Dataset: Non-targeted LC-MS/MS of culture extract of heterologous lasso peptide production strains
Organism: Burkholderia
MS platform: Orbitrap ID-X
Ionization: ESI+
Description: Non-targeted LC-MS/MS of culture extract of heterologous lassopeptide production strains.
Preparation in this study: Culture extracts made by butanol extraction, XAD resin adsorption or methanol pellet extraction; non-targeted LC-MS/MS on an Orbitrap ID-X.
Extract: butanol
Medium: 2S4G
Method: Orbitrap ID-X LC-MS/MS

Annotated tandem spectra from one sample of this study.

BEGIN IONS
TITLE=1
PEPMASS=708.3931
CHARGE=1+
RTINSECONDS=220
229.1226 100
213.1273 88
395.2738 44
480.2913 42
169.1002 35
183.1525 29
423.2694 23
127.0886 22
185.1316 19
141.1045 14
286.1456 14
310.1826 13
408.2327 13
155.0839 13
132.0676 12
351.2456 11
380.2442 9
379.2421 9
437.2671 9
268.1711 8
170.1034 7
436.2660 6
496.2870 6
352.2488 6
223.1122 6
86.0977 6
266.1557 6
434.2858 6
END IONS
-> Unassigned.

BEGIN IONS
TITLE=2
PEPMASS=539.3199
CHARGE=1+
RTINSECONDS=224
127.0866 100 C6H11N2O+
215.1393 91 C10H19N2O3+
155.0815 61 C7H11N2O2+
272.1610 61 C12H22N3O4+
539.3182 30 C25H43N6O7+ (precursor)
86.0964 18 C5H12N+
325.1873 18 C15H25N4O4+
250.1553 16 C13H20N3O2+
183.1494 12 C10H19N2O+
268.1661 12 C13H22N3O3+
297.1926 8 C14H25N4O3+
240.1711 6 C12H22N3O2+
212.1034 5 C9H14N3O3+
254.1501 4
169.1335 3
72.0808 3
422.2409 3
255.1341 3
521.3075 2
385.2458 2
END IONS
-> C25H43N6O7+; most likely C25H42N6O7 as [M+H]+. No structure assigned. Class: Polypeptides.
Structure candidates for C25H42N6O7 [M+H]+, most likely first: CCC(C)C(NC(=O)C1CCCN1C(=O)CN)C(=O)NCC(=O)N1CCCC1C(=O)NC(C(=O)O)C(C)C 0.25; CC(C)CC(NC(=O)C1CCCN1C(=O)CN)C(=O)NCC(=O)N1CCCC1C(=O)NC(C(=O)O)C(C)C (in silico) 0.06; something else 0.69

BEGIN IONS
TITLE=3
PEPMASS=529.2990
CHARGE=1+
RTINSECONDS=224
359.1931 100 C15H27N4O6+
171.0767 70 C7H11N2O3+
229.1553 38 C11H21N2O3+
284.1613 31 C13H22N3O4+
86.0601 29 C4H8NO+
86.0965 26 C5H12N+
143.0817 22 C6H11N2O2+
143.1181 18 C7H15N2O+
286.1771 17 C13H24N3O4+
189.1237 15 C8H17N2O3+
127.0867 13 C6H11N2O+
72.0808 12 C4H10N+
155.0817 7 C7H11N2O2+
188.1033 7 C7H14N3O3+
171.1129 6 C8H15N2O2+
256.1661 6 C12H22N3O3+
341.1827 6 C15H25N4O5+
246.1456 5 C10H20N3O4+
454.2666 5 C21H36N5O6+ (loss of C2H5NO2)
228.0985 5 C9H14N3O4+
426.2724 5 C20H36N5O5+
313.1877 3
226.1194 3
173.1289 2
385.2453 2
END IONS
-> C23H41N6O8+; most likely C23H40N6O8 as [M+H]+. No structure assigned.

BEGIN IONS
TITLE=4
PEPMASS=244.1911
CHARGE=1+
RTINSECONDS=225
140.1433 100 C9H18N+
186.1490 89 C10H20NO2+ (loss of C3H6O)
86.0962 39 C5H12N+
57.0697 33 C4H9+
84.0806 21 C5H10N+
130.0861 15 C6H12NO2+
88.0391 13 C3H6NO2+
72.0806 6 C4H10N+
98.0963 6 C6H12N+
70.0649 5 C4H8N+
69.0697 5 C5H9+
60.0442 4
56.0493 2
55.0541 2
END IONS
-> C13H26NO3+; most likely C13H25NO3 as [M+H]+. No structure assigned. Class: Carboxylic acids and derivatives.

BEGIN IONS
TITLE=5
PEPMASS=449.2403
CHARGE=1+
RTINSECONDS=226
120.0808 100 C8H10N+
132.0656 49 C5H10NO3+
121.0842 45
86.0963 21 C5H12N+
133.0690 12
70.0650 11 C4H8N+
129.1023 10 C6H13N2O+
72.0807 9 C4H10N+
280.1385 7
86.0599 7 C4H8NO+
171.1132 6 C8H15N2O2+
166.0866 6 C9H12NO2+
279.1353 5 C14H19N2O4+
319.1858 4
274.1642 4
87.0997 4
177.1026 4
172.1165 3
223.1085 3
143.1181 3
157.0974 3
END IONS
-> C22H33N4O6+; most likely C22H32N4O6 as [M+H]+. No structure assigned. Class: Carboxylic acids and derivatives.
Structure candidates for C22H32N4O6 [M+H]+, most likely first: CC(C)CC(N)C(=O)NCC(=O)NC(Cc1ccccc1)C(=O)N1CC(O)CC1C(=O)O (in silico) 0.17; something else 0.83

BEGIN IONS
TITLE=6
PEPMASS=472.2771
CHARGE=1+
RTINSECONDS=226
143.1181 100 C7H15N2O+
86.0965 79 C5H12N+
228.1348 67 C10H18N3O3+
171.1131 42 C8H15N2O2+
313.2241 37 C15H29N4O3+
132.0656 37 C5H10NO3+
240.1348 34 C11H18N3O3+
72.0808 22 C4H10N+
116.0707 15 C5H10NO2+
70.0652 15 C4H8N+
211.1809 14 C12H23N2O+
341.2189 12 C16H29N4O4+
339.2033 10 C16H27N4O4+
258.1454 10 C11H20N3O4+
86.0601 9 C4H8NO+
239.1759 7 C13H23N2O2+
159.1130 7 C7H15N2O2+
296.1976 6 C15H26N3O3+
295.2136 5 C15H27N4O2+
183.1132 5 C9H15N2O2+
311.2086 4 C15H27N4O3+
75.0553 4
294.1819 4
215.1394 3
245.1501 3
199.1444 3
171.0770 3
127.0867 3
END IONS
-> C21H38N5O7+; most likely C21H37N5O7 as [M+H]+. No structure assigned.

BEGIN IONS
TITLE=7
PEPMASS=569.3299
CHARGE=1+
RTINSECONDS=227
229.1554 100 C11H21N2O3+
399.2253 77
286.1773 16
171.0768 15 C7H11N2O3+
127.0868 11 C6H11N2O+
86.0601 10 C4H8NO+
155.0817 8 C7H11N2O2+
383.2306 8
169.0976 7 C8H13N2O2+
183.1497 7 C10H19N2O+
143.0818 6 C6H11N2O2+
353.2193 6 C17H29N4O4+
288.1567 6
86.0965 5 C5H12N+
143.1181 5 C7H15N2O+
282.1824 5
286.1411 4
268.1302 4
141.1025 4
410.2779 3
325.1883 3
438.2726 3
268.1664 2
381.2149 2
189.0874 2
END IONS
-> C26H45N6O8+; most likely C26H44N6O8 as [M+H]+. No structure assigned.

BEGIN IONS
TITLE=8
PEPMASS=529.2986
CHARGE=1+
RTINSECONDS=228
86.0964 100 C5H12N+
359.1921 68 C15H27N4O6+
156.0769 58 C6H10N3O2+
171.0766 48 C7H11N2O3+
143.1180 29 C7H15N2O+
229.1550 27 C11H21N2O3+
269.1608 22
284.1609 19 C13H22N3O4+
86.0601 18 C4H8NO+
233.1651 17 C14H21N2O+
284.1974 17 C14H26N3O3+
246.1452 16 C10H20N3O4+
110.0713 16 C5H8N3+
72.0808 14 C4H10N+
143.0815 14 C6H11N2O2+
286.1766 12 C13H24N3O4+
171.1129 12 C8H15N2O2+
127.0866 12 C6H11N2O+
120.0809 11 C8H10N+
529.3052 10
189.1234 9 C8H17N2O3+
199.1805 9 C11H23N2O+
133.0609 7 C4H9N2O3+
155.0813 7 C7H11N2O2+
251.1501 6
261.1608 6 C15H21N2O2+
84.0807 5 C5H10N+
285.1233 5 C16H17N2O3+
END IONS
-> C23H41N6O8+; most likely C23H40N6O8 as [M+H]+. No structure assigned.
